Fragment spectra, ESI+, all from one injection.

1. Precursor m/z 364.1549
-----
84.0439 = 24 [C4H6NO+]
86.0961 = 33 [C5H12N+]
102.0558 = 35 [C4H8NO2+]
110.0712 = 39 [C5H8N3+]
120.0801 = 27 [C8H10N+]
140.0707 = 56 [C7H10NO2+]
150.0592 = 22
168.0648 = 32 [C8H10NO3+ (C6H16N2O3S lost)]
185.0921 = 34 [C8H13N2O3+ (C6H13NO3S lost)]
187.1093 = 26 [C11H13N3+•]
197.1284 = 41 [C10H17N2O2+ (C4H9NO4S lost)]
203.1028 = 100 [C8H15N2O4+ (C6H11NO2S lost)]
217.1182 = 22 [C9H17N2O4+ (C5H9NO2S lost)]
243.1363 = 27
-----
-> Ion C14H26N3O6S+, likely [M+H]+ of C14H25N3O6S; structure open. (p = 0.91). Retention 3.3 min.
Ranked candidates for C14H25N3O6S [M+H]+: Glu-Ile-Cys, CCC(C)C(NC(=O)C(N)CCC(=O)O)C(=O)NC(CS)C(=O)O (0.06) | Glu-Leu-Cys, CC(C)CC(NC(=O)C(N)CCC(=O)O)C(=O)NC(CS)C(=O)O (0.04) | other (0.90)

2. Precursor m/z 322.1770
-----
84.0436 = 8 [C4H6NO+]
84.0802 = 7 [C5H10N+]
86.0946 = 8
103.0546 = 7 [C8H7+]
104.0519 = 5
110.0706 = 14 [C5H8N3+]
120.0806 = 100 [C8H10N+]
121.0843 = 11
129.1027 = 5 [C6H13N2O+ (C10H11NO3 lost)]
147.1129 = 4 [C6H15N2O2+ (C10H9NO2 lost)]
148.0619 = 4
156.0770 = 8 [C6H10N3O2+ (C10H14O2 lost)]
172.1135 = 5
219.1499 = 13 [C13H19N2O+ (C3H5NO3 lost)]
-----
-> Ion C16H24N3O4+, likely [M+H]+ of C16H23N3O4; structure open. (p = 0.92). Retention 3.4 min.
Ranked candidates for C16H23N3O4 [M+H]+: Gly-Phe-Val, CC(C)C(NC(=O)C(Cc1ccccc1)NC(=O)CN)C(=O)O (0.10) | other (0.90)

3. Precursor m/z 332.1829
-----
84.0452 = 13 [C4H6NO+]
86.0959 = 27 [C5H12N+]
110.0708 = 19 [C5H8N3+]
118.0852 = 31 [C5H12NO2+]
127.0863 = 18 [C6H11N2O+]
142.0866 = 20 [C7H12NO2+ (C7H14N2O4 lost)]
152.0706 = 26 [C8H10NO2+ (C6H16N2O4 lost)]
156.0763 = 15 [C6H10N3O2+ (C8H16O4 lost)]
169.0973 = 27 [C8H13N2O2+ (C6H13NO4 lost)]
173.0931 = 20
187.1084 = 100 [C8H15N2O3+ (C6H11NO3 lost)]
198.0770 = 25
215.1027 = 21 [C9H15N2O4+ (C5H11NO2 lost)]
233.1145 = 34 [C12H15N3O2+•]
-----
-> Ion C14H26N3O6+, likely [M+H]+ of C14H25N3O6; structure open. (p = 0.99). Retention 3.4 min.
Ranked candidates for C14H25N3O6 [M+H]+: Asp-Val-Val, CC(C)C(NC(=O)C(NC(=O)C(N)CC(=O)O)C(C)C)C(=O)O (0.11) | other (0.89)

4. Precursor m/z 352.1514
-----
84.0458 = 15
84.0796 = 17
86.0955 = 43 [C5H12N+]
102.0550 = 18 [C4H8NO2+]
110.0703 = 61 [C5H8N3+]
120.0807 = 100 [C8H10N+]
129.1029 = 21 [C6H13N2O+]
136.0760 = 20 [C8H10NO+]
141.0659 = 51 [C6H9N2O2+]
159.0746 = 18
166.0872 = 59
178.0697 = 17
244.1681 = 14
258.1452 = 18
-----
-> Ion C16H22N3O6+, likely [M+H]+ of C16H21N3O6; structure open. (p = 0.94). Retention 3.5 min.
Ranked candidates for C16H21N3O6 [M+H]+: Gly-Glu-Phe, NCC(=O)NC(CCC(=O)O)C(=O)NC(Cc1ccccc1)C(=O)O (0.30) | Glu-Gly-Phe, NC(CCC(=O)O)C(=O)NCC(=O)NC(Cc1ccccc1)C(=O)O (0.05) | other (0.65)

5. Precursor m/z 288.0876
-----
79.0535 = 9 [C6H7+]
86.0955 = 3
93.0696 = 3
94.0282 = 6 [C5H4NO+ (C10H10O4 lost)]
103.0535 = 100 [C8H7+ (C7H7NO5 lost)]
104.0572 = 7
107.0488 = 33 [C7H7O+ (C8H7NO4 lost)]
108.0533 = 3
110.0706 = 4
112.0390 = 17 [C5H6NO2+ (C10H8O3 lost)]
121.0630 = 3
122.0235 = 23 [C6H4NO2+ (C9H10O3 lost)]
131.0493 = 22 [C9H7O+ (C6H7NO4 lost)]
140.0341 = 43 [C6H6NO3+ (C9H8O2 lost)]
-----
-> Ion C15H14NO5+, likely [M+H]+ of C15H13NO5; structure open. (p = 0.99). Retention 3.5 min.
Ranked candidates for C15H13NO5 [M+H]+: O=C(OC(Cc1ccccc1)C(=O)O)c1cccnc1O (in silico) (0.16) | O=C(O)c1ccc(=O)n(C(Cc2ccccc2)C(=O)O)c1 (0.07) | other (0.77)

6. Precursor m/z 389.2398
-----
86.0958 = 54 [C5H12N+]
120.0798 = 17 [C8H10N+]
129.1017 = 21 [C6H13N2O+]
143.1182 = 100 [C7H15N2O+]
159.1133 = 61 [C7H15N2O2+]
171.1122 = 25 [C8H15N2O2+]
173.1286 = 16 [C8H17N2O2+]
187.1082 = 15 [C8H15N2O3+]
187.1450 = 27
201.1230 = 15 [C9H17N2O3+ (C8H16N2O3 lost)]
203.1390 = 13 [C9H19N2O3+ (C8H14N2O3 lost)]
215.1395 = 10 [C10H19N2O3+ (C7H14N2O3 lost)]
217.1191 = 20 [C9H17N2O4+ (C8H16N2O2 lost)]
229.1543 = 44 [C11H21N2O3+ (C6H12N2O3 lost)]
-----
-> Ion C17H33N4O6+, likely [M+H]+ of C17H32N4O6; structure open. (p = 0.96). Retention 3.5 min.

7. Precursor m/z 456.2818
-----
86.0954 = 44 [C5H12N+]
110.0717 = 14 [C5H8N3+]
120.0814 = 13 [C8H10N+]
129.1014 = 21 [C6H13N2O+]
136.0764 = 25 [C8H10NO+]
173.0920 = 100 [C7H13N2O3+]
185.1651 = 56 [C10H21N2O+]
187.1101 = 14 [C11H13N3+•]
187.1453 = 19
213.1598 = 18 [C11H21N2O2+]
217.1185 = 19 [C9H17N2O4+]
230.1135 = 36 [C9H16N3O4+]
244.1283 = 20 [C10H18N3O4+]
245.1134 = 24 [C10H17N2O5+]
-----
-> Composition C21H38N5O6+; not identified further. Class: Polypeptides. (p = 0.96). Retention 3.5 min.

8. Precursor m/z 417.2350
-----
86.0959 = 100 [C5H12N+]
102.0553 = 34 [C4H8NO2+]
129.1023 = 43 [C6H13N2O+]
143.1179 = 66 [C7H15N2O+]
159.0773 = 30
171.1134 = 48 [C8H15N2O2+]
171.1505 = 52
183.1134 = 38 [C9H15N2O2+]
185.1658 = 78
186.1243 = 31 [C8H16N3O2+]
201.1238 = 57 [C9H17N2O3+]
213.1595 = 39 [C11H21N2O2+]
229.1189 = 67 [C10H17N2O4+ (C8H16N2O3 lost)]
229.1556 = 68
-----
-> Ion C18H33N4O7+, likely [M+H]+ of C18H32N4O7; structure open. (p = 0.92). Retention 3.6 min.

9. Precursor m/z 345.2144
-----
86.0959 = 96 [C5H12N+]
98.0235 = 15 [C4H4NO2+]
110.0711 = 23 [C5H8N3+]
116.0701 = 17 [C5H10NO2+]
118.0856 = 13 [C5H12NO2+]
129.1017 = 21 [C6H13N2O+]
141.1028 = 73 [C7H13N2O+]
147.0800 = 22 [C10H11O+ (C5H18N4O4 lost)]
149.0965 = 13 [C10H13O+ (C5H16N4O4 lost)]
155.1178 = 90 [C8H15N2O+ (C7H14N2O4 lost)]
166.0842 = 12
183.1134 = 48 [C9H15N2O2+ (C6H14N2O3 lost)]
200.1401 = 100
201.1244 = 21
-----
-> Ion C15H29N4O5+, likely [M+H]+ of C15H28N4O5; structure open. (p = 0.97). Retention 3.6 min.
Ranked candidates for C15H28N4O5 [M+H]+: Asn-Leu-Val, CC(C)CC(NC(=O)C(N)CC(N)=O)C(=O)NC(C(=O)O)C(C)C (0.15) | Asn-Ile-Val, CCC(C)C(NC(=O)C(N)CC(N)=O)C(=O)NC(C(=O)O)C(C)C (0.11) | other (0.74)

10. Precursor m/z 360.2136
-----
84.0439 = 23 [C4H6NO+]
86.0954 = 54 [C5H12N+]
102.0539 = 25 [C4H8NO2+]
110.0714 = 20 [C5H8N3+]
118.0858 = 17 [C5H12NO2+]
120.0811 = 19 [C8H10N+]
129.0661 = 31 [C5H9N2O2+]
129.1015 = 16 [C6H13N2O+]
159.0918 = 22 [C10H11N2+]
170.1185 = 23
197.1293 = 73
198.1314 = 11
215.1394 = 100 [C10H19N2O3+ (C6H11NO3 lost)]
216.1430 = 12
-----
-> Ion C16H30N3O6+, likely [M+H]+ of C16H29N3O6; structure open. (p = 0.96). Retention 3.6 min.
Ranked candidates for C16H29N3O6 [M+H]+: Glu-Ile-Val, CCC(C)C(NC(=O)C(N)CCC(=O)O)C(=O)NC(C(=O)O)C(C)C (0.12) | Glu-Leu-Val, CC(C)CC(NC(=O)C(N)CCC(=O)O)C(=O)NC(C(=O)O)C(C)C (0.08) | other (0.80)

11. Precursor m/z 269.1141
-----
80.0480 = 4
84.0805 = 5 [C5H10N+ (C7H7NO5 lost)]
110.0706 = 3
118.0639 = 3
119.0723 = 3
120.0815 = 10 [C8H10N+ (C4H7NO5 lost)]
134.0965 = 100 [C9H12N+ (C3H5NO5 lost)]
135.1000 = 11
160.0758 = 12 [C10H10NO+ (C2H7NO4 lost)]
161.1074 = 13 [C10H13N2+ (C2H4O5 lost)]
178.0867 = 90 [C10H12NO2+ (C2H5NO3 lost)]
179.0901 = 14
205.0976 = 25 [C11H13N2O2+ (CH2O2 + H2O lost)]
206.1029 = 3
-----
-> Ion C12H17N2O5+, likely [M+H]+ of C12H16N2O5; structure open. Class: Carboxylic acids and derivatives. (p = 0.92). Retention 3.7 min.
Ranked candidates for C12H16N2O5 [M+H]+: NC(CCCCn1c(C=O)ccc1C(=O)O)C(=O)O (in silico) (0.19) | other (0.81)

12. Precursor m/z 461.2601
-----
86.0957 = 100 [C5H12N+]
102.0543 = 23 [C4H8NO2+]
120.0804 = 35 [C8H10N+]
136.0756 = 38 [C8H10NO+]
173.1279 = 22 [C8H17N2O2+]
187.1072 = 65 [C8H15N2O3+]
187.1443 = 25 [C9H19N2O2+]
197.1288 = 27 [C10H17N2O2+]
201.1236 = 21 [C9H17N2O3+]
215.1395 = 99 [C10H19N2O3+]
217.1196 = 42
219.1345 = 22 [C9H19N2O4+]
231.0982 = 17 [C9H15N2O5+]
243.1346 = 71 [C11H19N2O4+]
-----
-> Ion C20H37N4O8+, likely [M+H]+ of C20H36N4O8; structure open. Class: Polypeptides. (p = 0.95). Retention 3.7 min.

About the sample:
Species: Kyphosus vaigiensis
Acquired on: maXis
Preparation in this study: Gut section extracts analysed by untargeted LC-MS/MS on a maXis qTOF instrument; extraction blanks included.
Setting: farmed
Treatment: mixed Sargassum and Gracilaria diet
Material: gut (foregut or midgut)
Title: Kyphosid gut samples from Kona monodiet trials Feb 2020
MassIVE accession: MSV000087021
